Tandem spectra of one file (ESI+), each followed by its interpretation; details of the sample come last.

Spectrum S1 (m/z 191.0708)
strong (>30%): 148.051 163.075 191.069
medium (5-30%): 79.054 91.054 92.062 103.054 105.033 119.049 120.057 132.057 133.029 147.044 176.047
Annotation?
[M+H-H2O]+, C11H12O4, COc1ccc(C=CC(=O)O)cc1OC, 3,4-Dimethoxycinnamic acid [level 2].
Annotated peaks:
191.069 = C11H11O3+ precursor
176.047 = C10H8O3+•
163.075 = C10H11O2+ loss of CO
147.044 = C9H7O2+ coumaroyl acylium
133.029 = C8H5O2+ loss of C3H6O
132.057 = C9H8O+•
120.057 = C8H8O+•
119.049 = C8H7O+ loss of C3H4O2
105.033 = C7H5O+ loss of C4H6O2
103.054 = C8H7+ loss of C3H4O3
92.062 = C7H8+•
91.054 = C7H7+ benzyl/tropylium
79.054 = C6H7+ loss of C5H4O3

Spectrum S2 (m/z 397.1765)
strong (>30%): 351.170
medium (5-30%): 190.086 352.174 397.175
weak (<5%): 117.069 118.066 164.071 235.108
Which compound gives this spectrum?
[M+H]+ of C22H24N2O5: Benazeprilat, O=C(O)CN1C(=O)C(NC(CCc2ccccc2)C(=O)O)CCc2ccccc21, or an isomer much like it. Class: Carboxylic acids and derivatives. Estimated probability 0.98.
Annotated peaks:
397.175 = C22H25N2O5+ precursor
351.170 = C21H23N2O3+ loss of CH2O2
190.086 = C11H12NO2+
Ranked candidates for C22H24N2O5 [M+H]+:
Benazeprilat, O=C(O)CN1C(=O)C(NC(CCc2ccccc2)C(=O)O)CCc2ccccc21, p=0.98
not listed, p=0.02

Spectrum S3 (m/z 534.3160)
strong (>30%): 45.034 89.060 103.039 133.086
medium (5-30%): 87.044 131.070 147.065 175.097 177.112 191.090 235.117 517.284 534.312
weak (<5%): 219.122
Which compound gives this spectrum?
C22H48NO13+ fits the precursor and fragments; [M+NH4]+ of C22H44O13. Structure not assigned.
Annotated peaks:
534.312 = C22H48NO13+ precursor
517.284 = C22H45O13+ loss of NH3
235.117 = C10H19O6+
219.122 = C10H19O5+
191.090 = C8H15O5+
177.112 = C8H17O4+
175.097 = C8H15O4+
147.065 = C6H11O4+
133.086 = C6H13O3+
131.070 = C6H11O3+
103.039 = C4H7O3+
89.060 = C4H9O2+
87.044 = C4H7O2+
45.034 = C2H5O+

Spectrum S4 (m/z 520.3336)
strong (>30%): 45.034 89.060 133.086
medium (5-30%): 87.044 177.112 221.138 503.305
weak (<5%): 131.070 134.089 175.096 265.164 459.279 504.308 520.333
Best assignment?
Level 3: C22H46O12 | [M+NH4]+ | undecaethylene glycol or isomer | OCCOCCOCCOCCOCCOCCOCCOCCOCCOCCOCCO. Compound class: Organooxygen compounds. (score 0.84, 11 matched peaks).
Annotated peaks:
520.333 = C22H50NO12+ precursor
503.305 = C22H47O12+ loss of NH3
221.138 = C10H21O5+
177.112 = C8H17O4+
175.096 = C8H15O4+
133.086 = C6H13O3+
131.070 = C6H11O3+
89.060 = C4H9O2+
87.044 = C4H7O2+

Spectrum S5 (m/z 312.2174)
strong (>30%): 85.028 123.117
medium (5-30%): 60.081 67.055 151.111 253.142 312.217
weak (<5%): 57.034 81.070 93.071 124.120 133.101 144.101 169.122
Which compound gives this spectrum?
Level 3: CAR 10:2 | C17H29NO4 | [M+H]+.
Annotated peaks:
312.217 = C17H30NO4+ precursor
253.142 = C14H21O4+ loss of C3H9N
151.111 = C10H15O+ loss of C7H15NO3
123.117 = C9H15+ loss of C8H15NO4
85.028 = C4H5O2+
81.070 = C6H9+
67.055 = C5H7+
60.081 = C3H10N+

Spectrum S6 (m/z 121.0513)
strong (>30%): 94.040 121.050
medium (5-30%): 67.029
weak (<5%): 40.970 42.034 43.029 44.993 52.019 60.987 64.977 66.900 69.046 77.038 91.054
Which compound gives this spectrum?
Neutral formula C5H4N4 ([M+H]+); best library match Purine, SMILES c1ncc2nc[nH]c2n1. Stereochemistry is not determined. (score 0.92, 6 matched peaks).
Annotated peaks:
121.050 = C5H5N4+ precursor
94.040 = C4H4N3+ loss of HCN
67.029 = C3H3N2+ loss of C2H2N2
52.019 = C3H2N+ loss of C2H3N3

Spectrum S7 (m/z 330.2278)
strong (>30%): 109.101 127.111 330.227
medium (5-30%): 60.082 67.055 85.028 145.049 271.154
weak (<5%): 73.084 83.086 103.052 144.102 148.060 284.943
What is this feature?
The ion is C17H32NO5+. Estimated probability 1.00.
Annotated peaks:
330.227 = C17H32NO5+ precursor
271.154 = C14H23O5+ loss of C3H9N
148.060 = C5H10NO4+ loss of C12H22O
145.049 = C6H9O4+ loss of C11H23NO
127.111 = C8H15O+
109.101 = C8H13+
85.028 = C4H5O2+
83.086 = C6H11+
67.055 = C5H7+

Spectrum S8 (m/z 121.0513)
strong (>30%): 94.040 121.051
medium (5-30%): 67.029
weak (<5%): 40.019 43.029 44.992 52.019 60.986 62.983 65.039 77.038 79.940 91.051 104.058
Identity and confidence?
Neutral formula C5H4N4 ([M+H]+); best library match Purine, SMILES c1ncc2nc[nH]c2n1. Compound class: Organoheterocyclic compounds / Imidazopyrimidines. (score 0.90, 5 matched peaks).
Annotated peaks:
121.051 = C5H5N4+ precursor
94.040 = C4H4N3+ loss of HCN
67.029 = C3H3N2+ loss of C2H2N2
52.019 = C3H2N+ loss of C2H3N3

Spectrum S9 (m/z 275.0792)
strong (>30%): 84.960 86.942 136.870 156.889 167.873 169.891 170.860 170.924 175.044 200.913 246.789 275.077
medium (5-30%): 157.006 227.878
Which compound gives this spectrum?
No annotation.

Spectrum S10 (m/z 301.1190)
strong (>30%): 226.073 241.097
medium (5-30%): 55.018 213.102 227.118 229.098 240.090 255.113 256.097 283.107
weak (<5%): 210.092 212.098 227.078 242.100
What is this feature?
Likely formula C16H16N2O4 ([M+H]+, ion C16H17N2O4+). Estimated probability 0.91.
Annotated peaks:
283.107 = C16H15N2O3+ loss of H2O
256.097 = C15H14NO3+ loss of CH3NO
255.113 = C15H15N2O2+ loss of CH2O2
241.097 = C14H13N2O2+ loss of C2H4O2
240.090 = C14H12N2O2+•
229.098 = C13H13N2O2+ loss of C3H4O2
227.118 = C14H15N2O+ loss of C2H2O3
226.073 = C13H10N2O2+•
213.102 = C13H13N2O+ loss of C3H4O3
55.018 = C3H3O+
Ranked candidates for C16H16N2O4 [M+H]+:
C=CC1=C(C)C(=CC2=NC(=O)C(CCC(=O)O)=C2C)NC1=O, p=0.16
not listed, p=0.84

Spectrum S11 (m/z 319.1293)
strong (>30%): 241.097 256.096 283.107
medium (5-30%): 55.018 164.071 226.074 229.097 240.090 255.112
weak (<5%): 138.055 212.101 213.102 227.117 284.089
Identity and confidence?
Likely formula C16H18N2O5 ([M+H]+, ion C16H19N2O5+). Estimated probability 0.98.
Annotated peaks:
283.107 = C16H15N2O3+ loss of 2 H2O
256.096 = C15H14NO3+ loss of CH5NO2
255.112 = C15H15N2O2+ loss of CH2O2 + H2O
241.097 = C14H13N2O2+ loss of C2H6O3
229.097 = C13H13N2O2+ loss of C3H6O3
226.074 = C13H10N2O2+•
164.071 = C9H10NO2+ loss of C7H9NO3
138.055 = C7H8NO2+ loss of C9H11NO3
55.018 = C3H3O+
Ranked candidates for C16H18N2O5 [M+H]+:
C=CC1=C(C)C(=O)NC1(O)C=C1NC(=O)C(CCC(=O)O)=C1C, p=0.19
C=CC1=C(C)C(=O)NC1=CC1(O)NC(=O)C(CCC(=O)O)=C1C, p=0.08
C=CC1=C(C)C(O)(C=C2NC(=O)C(CCC(=O)O)=C2C)NC1=O, p=0.06
not listed, p=0.67

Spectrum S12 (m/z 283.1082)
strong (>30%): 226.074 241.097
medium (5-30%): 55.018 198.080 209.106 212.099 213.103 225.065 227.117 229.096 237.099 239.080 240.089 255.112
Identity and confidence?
The ion is C16H15N2O3+. Estimated probability 0.99.
Annotated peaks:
255.112 = C15H15N2O2+ loss of CO
241.097 = C14H13N2O2+ loss of C2H2O
240.089 = C14H12N2O2+•
239.080 = C14H11N2O2+ loss of C2H4O
229.096 = C13H13N2O2+ loss of C3H2O
227.117 = C14H15N2O+ loss of C2O2
226.074 = C13H10N2O2+•
225.065 = C13H9N2O2+ loss of C3H6O
213.103 = C13H13N2O+ loss of C3H2O2
55.018 = C3H3O+

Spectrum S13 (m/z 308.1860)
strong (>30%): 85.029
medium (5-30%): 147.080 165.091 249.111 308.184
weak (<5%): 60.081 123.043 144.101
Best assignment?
The ion is C17H26NO4+. Estimated probability 1.00.
Annotated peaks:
308.184 = C17H26NO4+ precursor
249.111 = C14H17O4+ loss of C3H9N
165.091 = C10H13O2+ loss of C7H13NO2
147.080 = C10H11O+ loss of C7H15NO3
85.029 = C4H5O2+
60.081 = C3H10N+

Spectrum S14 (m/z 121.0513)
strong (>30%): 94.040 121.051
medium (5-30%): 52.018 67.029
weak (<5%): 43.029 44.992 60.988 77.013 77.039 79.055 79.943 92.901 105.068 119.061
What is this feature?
C5H4N4, seen as [M+H]+. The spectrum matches Purine, c1ncc2nc[nH]c2n1 (MSI level 2). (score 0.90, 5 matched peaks).
Annotated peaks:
121.051 = C5H5N4+ precursor
94.040 = C4H4N3+ loss of HCN
77.013 = C4HN2+ loss of CH4N2
67.029 = C3H3N2+ loss of C2H2N2
52.018 = C3H2N+ loss of C2H3N3

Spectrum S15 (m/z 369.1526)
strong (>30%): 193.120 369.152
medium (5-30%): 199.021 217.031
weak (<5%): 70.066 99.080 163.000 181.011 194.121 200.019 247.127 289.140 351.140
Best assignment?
Likely formula C16H26O8 ([M+Na]+, ion C16H26NaO8+). Estimated probability 0.95.
Annotated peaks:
369.152 = C16H26NaO8+ precursor
217.031 = C6H10NaO7+ loss of C10H16O
199.021 = C6H8NaO6+ loss of C10H18O2
193.120 = C10H18NaO2+ loss of C6H8O6
181.011 = C6H6NaO5+ loss of C10H20O3
163.000 = C6H4NaO4+

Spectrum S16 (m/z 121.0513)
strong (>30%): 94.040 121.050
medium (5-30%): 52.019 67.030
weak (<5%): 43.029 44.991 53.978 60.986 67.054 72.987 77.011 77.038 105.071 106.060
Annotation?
[M+H]+ of Purine (C5H4N4); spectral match. c1ncc2nc[nH]c2n1. (Imidazopyrimidines). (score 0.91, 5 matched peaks).
Annotated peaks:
121.050 = C5H5N4+ precursor
94.040 = C4H4N3+ loss of HCN
67.030 = C3H3N2+ loss of C2H2N2
52.019 = C3H2N+ loss of C2H3N3

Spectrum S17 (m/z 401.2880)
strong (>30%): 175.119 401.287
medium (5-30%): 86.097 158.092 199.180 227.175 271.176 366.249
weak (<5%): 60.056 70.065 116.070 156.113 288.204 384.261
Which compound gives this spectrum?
[M+H]+ of C18H36N6O4: isoleucylleucylarginine, CCC(C)C(N)C(=O)NC(CC(C)C)C(=O)NC(CCCN=C(N)N)C(=O)O, or an isomer much like it. Class: Polypeptides. Estimated probability 0.96.
Annotated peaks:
401.287 = C18H37N6O4+ precursor
384.261 = C18H34N5O4+ loss of NH3
366.249 = C18H32N5O3+ loss of H2O + NH3
271.176 = C12H23N4O3+ loss of C6H14N2O
227.175 = C12H23N2O2+ loss of C6H14N4O2
199.180 = C11H23N2O+
175.119 = C6H15N4O2+
158.092 = C6H12N3O2+
156.113 = C7H14N3O+
116.070 = C5H10NO2+
86.097 = C5H12N+
70.065 = C4H8N+
Ranked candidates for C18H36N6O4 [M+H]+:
leucylleucylarginine, CC(C)CC(N)C(=O)NC(CC(C)C)C(=O)NC(CCCN=C(N)N)C(=O)O, p=0.30
isoleucylleucylarginine, CCC(C)C(N)C(=O)NC(CC(C)C)C(=O)NC(CCCN=C(N)N)C(=O)O, p=0.04
leucylisoleucylarginine, CCC(C)C(NC(=O)C(N)CC(C)C)C(=O)NC(CCCN=C(N)N)C(=O)O, p=0.03
not listed, p=0.63

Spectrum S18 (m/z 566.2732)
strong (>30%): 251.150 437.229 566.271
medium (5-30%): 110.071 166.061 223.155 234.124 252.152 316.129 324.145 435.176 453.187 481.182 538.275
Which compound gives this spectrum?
Likely formula C28H35N7O6 ([M+H]+, ion C28H36N7O6+). Class: Carboxylic acids and derivatives. Estimated probability 0.98.
Annotated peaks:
566.271 = C28H36N7O6+ precursor
538.275 = C27H36N7O5+ loss of CO
481.182 = C23H25N6O6+ loss of C5H11N
453.187 = C22H25N6O5+ loss of C6H11NO
437.229 = C23H29N6O3+ loss of C5H7NO3
435.176 = C22H23N6O4+ loss of C6H13NO2
316.129 = C16H18N3O4+
251.150 = C12H19N4O2+
234.124 = C12H16N3O2+
223.155 = C11H19N4O+
166.061 = C7H8N3O2+
110.071 = C5H8N3+

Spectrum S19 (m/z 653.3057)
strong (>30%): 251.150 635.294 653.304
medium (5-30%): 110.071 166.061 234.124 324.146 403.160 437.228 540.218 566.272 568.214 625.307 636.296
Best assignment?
Likely formula C31H40N8O8 ([M+H]+, ion C31H41N8O8+). Class: Carboxylic acids and derivatives. Estimated probability 0.99.
Annotated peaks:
653.304 = C31H41N8O8+ precursor
635.294 = C31H39N8O7+ loss of H2O
625.307 = C30H41N8O7+ loss of CO
568.214 = C26H30N7O8+ loss of C5H11N
566.272 = C28H36N7O6+ loss of C3H5NO2
540.218 = C25H30N7O7+ loss of C6H11NO
403.160 = C19H23N4O6+
324.146 = C17H18N5O2+
251.150 = C12H19N4O2+
234.124 = C12H16N3O2+
166.061 = C7H8N3O2+
110.071 = C5H8N3+
Ranked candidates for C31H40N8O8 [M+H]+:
CCC(C)C1NC(=O)C(Cc2cnc[nH]2)NC(=O)C(Cc2c[nH]c3ccccc23)NC(=O)C(CCC(=O)O)NC(=O)C(CO)NC1=O (in silico), p=0.11
CC(C)CC1NC(=O)C(Cc2cnc[nH]2)NC(=O)C(Cc2c[nH]c3ccccc23)NC(=O)C(CCC(=O)O)NC(=O)C(CO)NC1=O (in silico), p=0.05
not listed, p=0.84

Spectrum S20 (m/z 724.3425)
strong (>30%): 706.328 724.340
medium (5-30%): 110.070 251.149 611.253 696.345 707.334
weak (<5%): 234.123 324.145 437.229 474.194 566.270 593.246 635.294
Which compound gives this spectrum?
Likely formula C34H45N9O9 ([M+H]+, ion C34H46N9O9+). Class: Carboxylic acids and derivatives. Estimated probability 0.95.
Annotated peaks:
724.340 = C34H46N9O9+ precursor
706.328 = C34H44N9O8+ loss of H2O
696.345 = C33H46N9O8+ loss of CO
635.294 = C31H39N8O7+ loss of C3H7NO2
593.246 = C28H33N8O7+ loss of C6H13NO2
474.194 = C17H28N7O9+
234.123 = C12H16N3O2+
110.070 = C5H8N3+
Ranked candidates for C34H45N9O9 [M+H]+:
CCC(C)C1NC(=O)C(Cc2cnc[nH]2)NC(=O)C(Cc2c[nH]c3ccccc23)NC(=O)C(CCC(=O)O)NC(=O)C(CO)NC(=O)C(C)NC1=O (in silico), p=0.06
CC(C)CC1NC(=O)C(C)NC(=O)C(CO)NC(=O)C(CCC(=O)O)NC(=O)C(Cc2c[nH]c3ccccc23)NC(=O)C(Cc2cnc[nH]2)NC1=O (in silico), p=0.04
not listed, p=0.90

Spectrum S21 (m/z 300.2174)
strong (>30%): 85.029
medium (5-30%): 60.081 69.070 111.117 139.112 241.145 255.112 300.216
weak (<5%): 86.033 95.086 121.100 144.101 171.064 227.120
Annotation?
Fragments are those of a acylcarnitine. Mass fits CAR 9:1, C16H29NO4, as [M+H]+.
Annotated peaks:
300.216 = C16H30NO4+ precursor
139.112 = C9H15O+ loss of C7H15NO3
111.117 = C8H15+ loss of C8H15NO4
85.029 = C4H5O2+
69.070 = C5H9+
60.081 = C3H10N+

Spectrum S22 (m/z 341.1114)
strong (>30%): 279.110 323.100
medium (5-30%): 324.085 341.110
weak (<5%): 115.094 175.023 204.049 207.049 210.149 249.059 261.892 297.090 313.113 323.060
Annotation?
The ion is C16H18N2NaO5+. This ion alone may not settle the call. Estimated probability 0.93.
Annotated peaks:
341.110 = C16H18N2NaO5+ precursor
324.085 = C16H15NNaO5+ loss of NH3
323.100 = C16H16N2NaO4+ loss of H2O
279.110 = C15H16N2NaO2+ loss of CH2O3

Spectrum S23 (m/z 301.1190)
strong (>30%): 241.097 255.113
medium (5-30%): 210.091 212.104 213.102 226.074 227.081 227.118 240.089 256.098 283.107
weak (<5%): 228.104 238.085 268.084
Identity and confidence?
Likely formula C16H16N2O4 ([M+H]+, ion C16H17N2O4+). Estimated probability 0.86.
Annotated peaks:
283.107 = C16H15N2O3+ loss of H2O
255.113 = C15H15N2O2+ loss of CH2O2
241.097 = C14H13N2O2+ loss of C2H4O2
240.089 = C14H12N2O2+•
227.118 = C14H15N2O+ loss of C2H2O3
227.081 = C13H11N2O2+ loss of C3H6O2
213.102 = C13H13N2O+ loss of C3H4O3
210.091 = C14H12NO+ loss of C2H5NO3

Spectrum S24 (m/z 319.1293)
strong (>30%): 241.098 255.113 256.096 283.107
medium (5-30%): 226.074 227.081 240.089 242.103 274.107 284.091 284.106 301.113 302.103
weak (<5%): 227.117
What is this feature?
The ion is C16H19N2O5+. Estimated probability 1.00.
Annotated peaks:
284.091 = C16H14NO4+ loss of H2O + NH3
283.107 = C16H15N2O3+ loss of 2 H2O
274.107 = C15H16NO4+ loss of CH3NO
256.096 = C15H14NO3+ loss of CH5NO2
255.113 = C15H15N2O2+ loss of CH2O2 + H2O
241.098 = C14H13N2O2+ loss of C2H6O3
227.117 = C14H15N2O+ loss of C2H4O4
227.081 = C13H11N2O2+ loss of C3H8O3
Ranked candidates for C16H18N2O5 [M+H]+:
C=CC1=C(C)C(=O)NC1(O)C=C1NC(=O)C(CCC(=O)O)=C1C, p=0.08
C=CC1=C(C)C(O)(C=C2NC(=O)C(CCC(=O)O)=C2C)NC1=O, p=0.06
not listed, p=0.86

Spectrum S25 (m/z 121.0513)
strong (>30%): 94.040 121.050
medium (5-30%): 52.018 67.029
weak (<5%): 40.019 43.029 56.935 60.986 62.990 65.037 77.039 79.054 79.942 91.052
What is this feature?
Putatively Purine (C5H4N4, [M+H]+): c1ncc2nc[nH]c2n1. (Organoheterocyclic compounds / Imidazopyrimidines). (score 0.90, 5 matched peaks).
Annotated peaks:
121.050 = C5H5N4+ precursor
94.040 = C4H4N3+ loss of HCN
67.029 = C3H3N2+ loss of C2H2N2
52.018 = C3H2N+ loss of C2H3N3
40.019 = C2H2N+ loss of C3H3N3

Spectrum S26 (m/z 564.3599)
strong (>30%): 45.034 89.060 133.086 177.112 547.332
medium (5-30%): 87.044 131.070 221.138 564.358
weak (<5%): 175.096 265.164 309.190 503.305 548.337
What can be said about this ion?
Putatively dodecaethylene glycol (C24H50O13, [M+NH4]+): O(CCO)CCOCCOCCOCCOCCOCCOCCOCCOCCOCCOCCO.
Annotated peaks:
564.358 = C24H54NO13+ precursor
547.332 = C24H51O13+ loss of NH3
503.305 = C22H47O12+ (piece *OCCOCCOCCOCCOCCOCCOCCOCCOCCOCCOCCO)
309.190 = C14H29O7+ (piece *CCOCCOCCOCCOCCOCCOCCO)
265.164 = C12H25O6+ (piece *CCOCCOCCOCCOCCOCCO)
221.138 = C10H21O5+ (piece *CCOCCOCCOCCOCCO)
177.112 = C8H17O4+ (piece *CCOCCOCCOCCO)
175.096 = C8H15O4+
133.086 = C6H13O3+ (piece *CCOCCOCCO)
131.070 = C6H11O3+
89.060 = C4H9O2+ (piece *CCOCCO)
87.044 = C4H7O2+

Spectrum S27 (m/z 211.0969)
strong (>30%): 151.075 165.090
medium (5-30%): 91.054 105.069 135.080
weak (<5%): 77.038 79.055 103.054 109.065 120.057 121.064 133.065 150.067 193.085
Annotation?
Likely formula C11H14O4 ([M+H]+, ion C11H15O4+). Estimated probability 1.00.
Annotated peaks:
165.090 = C10H13O2+ loss of CH2O2
151.075 = C9H11O2+ loss of C2H4O2
135.080 = C9H11O+ loss of C2H4O3
121.064 = C8H9O+ loss of C3H6O3
105.069 = C8H9+ loss of C3H6O4
103.054 = C8H7+ loss of C3H8O4
91.054 = C7H7+ loss of C4H8O4
77.038 = C6H5+ loss of C5H10O4
Ranked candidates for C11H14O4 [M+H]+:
3-(3,5-dimethoxyphenyl)propanoic acid, COc1cc(CCC(=O)O)cc(OC)c1, p=0.26
COc1ccc(CCC(=O)O)cc1OC, p=0.08
not listed, p=0.66

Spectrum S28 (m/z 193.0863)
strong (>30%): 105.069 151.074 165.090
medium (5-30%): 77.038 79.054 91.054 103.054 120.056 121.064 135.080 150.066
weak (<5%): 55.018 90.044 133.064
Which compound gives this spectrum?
The ion is C11H13O3+. Estimated probability 1.00.
Annotated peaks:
165.090 = C10H13O2+ loss of CO
151.074 = C9H11O2+ loss of C2H2O
135.080 = C9H11O+ loss of C2H2O2
121.064 = C8H9O+ loss of C3H4O2
105.069 = C8H9+ loss of C3H4O3
103.054 = C8H7+ loss of C3H6O3
91.054 = C7H7+ loss of C4H6O3
79.054 = C6H7+ loss of C5H6O3
77.038 = C6H5+ loss of C5H8O3

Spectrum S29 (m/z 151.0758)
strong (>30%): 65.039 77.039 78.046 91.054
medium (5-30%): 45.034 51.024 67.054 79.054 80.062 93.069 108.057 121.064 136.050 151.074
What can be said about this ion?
The ion is C9H11O2+. May be an in-source fragment. Estimated probability 1.00.
Annotated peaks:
151.074 = C9H11O2+ precursor
121.064 = C8H9O+ loss of CH2O
108.057 = C7H8O+•
93.069 = C7H9+ loss of C2H2O2
91.054 = C7H7+ loss of C2H4O2
79.054 = C6H7+ loss of C3H4O2
78.046 = C6H6+•
77.039 = C6H5+ loss of C3H6O2
67.054 = C5H7+ loss of C4H4O2
65.039 = C5H5+ loss of C4H6O2
51.024 = C4H3+ loss of C5H8O2
45.034 = C2H5O+ loss of C7H6O

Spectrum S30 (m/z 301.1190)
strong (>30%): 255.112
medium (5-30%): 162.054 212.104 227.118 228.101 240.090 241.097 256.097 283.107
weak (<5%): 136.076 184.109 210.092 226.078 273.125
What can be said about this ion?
Likely formula C16H16N2O4 ([M+H]+, ion C16H17N2O4+). Estimated probability 0.85.
Annotated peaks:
283.107 = C16H15N2O3+ loss of H2O
256.097 = C15H14NO3+ loss of CH3NO
255.112 = C15H15N2O2+ loss of CH2O2
241.097 = C14H13N2O2+ loss of C2H4O2
228.101 = C14H14NO2+ loss of C2H3NO2
227.118 = C14H15N2O+ loss of C2H2O3
162.054 = C9H8NO2+ loss of C7H9NO2

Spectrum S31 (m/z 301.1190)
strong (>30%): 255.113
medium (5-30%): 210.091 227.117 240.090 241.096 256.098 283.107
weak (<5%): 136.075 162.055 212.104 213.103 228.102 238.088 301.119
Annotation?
Likely formula C16H16N2O4 ([M+H]+, ion C16H17N2O4+). Estimated probability 0.85.
Annotated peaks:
301.119 = C16H17N2O4+ precursor
283.107 = C16H15N2O3+ loss of H2O
255.113 = C15H15N2O2+ loss of CH2O2
241.096 = C14H13N2O2+ loss of C2H4O2
228.102 = C14H14NO2+ loss of C2H3NO2
227.117 = C14H15N2O+ loss of C2H2O3
210.091 = C14H12NO+ loss of C2H5NO3

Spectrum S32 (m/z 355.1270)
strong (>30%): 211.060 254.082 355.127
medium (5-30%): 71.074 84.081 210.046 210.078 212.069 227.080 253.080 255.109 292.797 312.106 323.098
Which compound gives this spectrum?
Unknown.

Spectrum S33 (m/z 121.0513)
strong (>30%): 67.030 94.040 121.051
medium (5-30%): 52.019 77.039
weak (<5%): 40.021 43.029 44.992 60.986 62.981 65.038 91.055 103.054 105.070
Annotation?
Purine, C5H4N4, [M+H]+, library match (level 2). SMILES c1ncc2nc[nH]c2n1. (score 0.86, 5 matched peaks).
Annotated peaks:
121.051 = C5H5N4+ precursor
94.040 = C4H4N3+ loss of HCN
67.030 = C3H3N2+ loss of C2H2N2
52.019 = C3H2N+ loss of C2H3N3

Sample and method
Organism or sample type: Homo sapiens
Instrument: 6545 Q-TOF LC/MS
Sample: dose: 30 uL injection
Data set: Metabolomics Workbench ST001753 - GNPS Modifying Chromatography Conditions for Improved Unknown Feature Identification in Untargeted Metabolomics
